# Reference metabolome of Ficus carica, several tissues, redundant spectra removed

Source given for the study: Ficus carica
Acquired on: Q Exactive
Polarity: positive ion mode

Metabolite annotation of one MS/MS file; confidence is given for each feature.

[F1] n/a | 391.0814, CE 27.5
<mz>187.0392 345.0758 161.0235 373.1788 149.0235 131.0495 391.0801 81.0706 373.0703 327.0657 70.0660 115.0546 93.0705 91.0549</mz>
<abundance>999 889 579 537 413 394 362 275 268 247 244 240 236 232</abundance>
<assignment>"C11H7O3+" "C21H13O5+ (CH2O2 lost)" "C9H5O3+" "" "C8H5O3+" "C9H7O+" "C22H15O7+ precursor" "" "C22H13O6+ (H2O lost)" "C21H11O4+ (CH2O2 + H2O lost)" "" "C9H7+" "" "C7H7+"</assignment>
Assignment: Formula only (level 4): ion C22H15O7+; adduct uncertain.

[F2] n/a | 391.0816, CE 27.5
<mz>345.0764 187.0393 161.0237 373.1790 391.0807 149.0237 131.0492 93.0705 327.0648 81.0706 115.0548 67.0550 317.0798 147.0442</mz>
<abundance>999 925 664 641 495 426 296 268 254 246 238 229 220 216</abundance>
<assignment>"C21H13O5+ (CH2O2 lost)" "C11H7O3+" "C9H5O3+" "" "C22H15O7+ precursor" "C8H5O3+" "C9H7O+" "" "C21H11O4+ (CH2O2 + H2O lost)" "" "C9H7+" "" "" "C9H7O2+"</assignment>
Assignment: Precursor ion composition C22H15O7+; no structure assigned.

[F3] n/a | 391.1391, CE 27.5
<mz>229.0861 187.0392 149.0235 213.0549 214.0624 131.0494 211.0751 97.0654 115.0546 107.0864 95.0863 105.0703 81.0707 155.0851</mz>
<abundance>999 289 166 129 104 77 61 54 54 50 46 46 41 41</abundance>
<assignment>"C14H13O3+" "C11H7O3+" "C8H5O3+" "C13H9O3+" "C13H10O3+•" "C9H7O+" "C14H11O2+" "C6H9O+" "C9H7+" "C8H11+" "C7H11+" "C8H9+" "C6H9+" "C12H11+"</assignment>
Assignment: Likely formula C20H22O8 ([M+H]+, ion C20H23O8+).
